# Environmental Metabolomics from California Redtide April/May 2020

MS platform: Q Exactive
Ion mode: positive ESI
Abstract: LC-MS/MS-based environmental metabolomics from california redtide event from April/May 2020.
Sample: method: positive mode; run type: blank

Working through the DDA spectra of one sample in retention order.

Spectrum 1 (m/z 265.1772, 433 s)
(207.136 902) C11H20NaO2+
(221.151 22)
(265.177 1000) C14H26NaO3+ precursor
Call: The ion is C14H26NaO3+. (p = 0.95)

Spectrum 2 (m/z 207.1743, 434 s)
(81.071 20)
(93.070 60) C7H9+
(95.086 64) C7H11+
(105.070 29)
(107.086 196) C8H11+
(109.102 40) C8H13+
(119.086 195) C9H11+
(121.101 106)
(123.117 28)
(133.101 141) C10H13+
(147.117 117) C11H15+
(149.133 1000) C11H17+
(151.112 42) C10H15O+
(161.132 45) C12H17+
(165.091 22)
(189.164 237) C14H21+
(207.174 137) C14H23O+ precursor
Call: The ion is C14H23O+. (p = 1.00)

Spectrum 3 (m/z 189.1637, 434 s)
(81.071 26)
(83.086 30)
(91.055 37)
(93.070 29)
(95.086 158) C7H11+
(99.044 32)
(105.070 68) C8H9+
(107.086 82) C8H11+
(109.065 21)
(109.102 27)
(119.086 1000) C9H11+
(121.101 43)
(133.101 340) C10H13+
(145.101 26)
(147.117 230) C11H15+
(161.132 46) C12H17+
(189.164 566) C14H21+ precursor
Call: The ion is C14H21+. (p = 1.00) May be an in-source fragment of 2.

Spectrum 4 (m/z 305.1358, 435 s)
(81.071 24)
(90.977 34)
(95.086 31)
(97.065 28)
(109.065 36)
(113.060 46) C6H9O2+
(114.063 22)
(123.081 25)
(125.060 23)
(167.107 25)
(168.110 29)
(191.069 35)
(224.173 24)
(228.131 31)
(245.115 1000) C13H18NaO3+
(264.128 22)
(264.158 26)
(305.136 720) C15H22NaO5+ precursor
Call: C15H22NaO5+; most likely C15H22O5 as [M+Na]+. No structure assigned. (p = 0.95)

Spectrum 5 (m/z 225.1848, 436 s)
(81.071 25)
(83.086 35)
(85.065 60) C5H9O+
(93.070 53) C7H9+
(95.086 57) C7H11+
(107.086 167) C8H11+
(109.102 182) C8H13+
(119.086 145) C9H11+
(121.101 86)
(123.081 24)
(123.117 51) C9H15+
(133.101 52)
(147.117 38)
(149.133 1000) C11H17+
(189.164 91) C14H21+
(207.138 34)
Call: C14H25O2+; most likely C14H24O2 as [M+H]+. No structure assigned. (p = 0.74)

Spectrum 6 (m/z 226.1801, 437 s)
(81.070 272) C6H9+
(83.086 219) C6H11+
(93.070 131) C7H9+
(95.086 240) C7H11+
(97.102 152) C7H13+
(107.086 210) C8H11+
(109.102 82) C8H13+
(121.101 177)
(124.112 80) C8H14N+
(149.133 109) C11H17+
(150.136 308)
(163.148 350) C12H19+
(173.133 99) C13H17+
(180.175 806) C12H22N+
(181.159 122) C12H21O+
(198.185 96) C12H24NO+
(208.169 158) C13H22NO+
(226.180 1000) C13H24NO2+ precursor
Call: The ion is C13H24NO2+. (p = 1.00).
Chance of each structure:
13-amino-13-oxotridecanoic acid, NC(=O)CCCCCCCCCCCC(=O)O as [M+H-H2O]+ (in silico) (0.09)
azacyclotetradecane-2,14-dione, O=C1CCCCCCCCCCCC(=O)N1 as [M+H]+ (0.03)
12-(methylamino)-12-oxododecanoic acid, CNC(=O)CCCCCCCCCCC(=O)O as [M+H-H2O]+ (0.03)
not listed (0.85)

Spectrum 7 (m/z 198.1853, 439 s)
(81.070 330) C6H9+
(83.086 566) C6H11+
(91.055 430) C7H7+
(95.086 332) C7H11+
(96.089 304)
(97.065 287) C6H9O+
(97.102 467) C7H13+
(107.086 397) C8H11+
(110.105 288)
(111.081 226) C7H11O+
(121.101 405)
(122.104 359)
(123.081 250)
(124.084 721)
(138.100 421)
(163.148 1000) C12H19+
(181.159 438) C12H21O+
(198.185 952) C12H24NO+ precursor
Call: The ion is C12H24NO+. (p = 1.00)

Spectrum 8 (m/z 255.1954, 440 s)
(93.070 53) C7H9+
(95.086 71) C7H11+
(97.065 67) C6H9O+
(99.081 340) C6H11O+
(101.060 74) C5H9O2+
(109.102 55) C8H13+
(119.086 88) C9H11+
(121.101 1000)
(123.081 810)
(137.096 186)
(139.112 307) C9H15O+
(141.091 108) C8H13O2+
(159.117 123) C12H15+
(161.133 76) C12H17+
(177.128 68) C12H17O+
(179.107 90)
(179.143 52) C12H19O+
(197.154 69) C12H21O2+
Call: The ion is C15H27O3+. (p = 1.00)
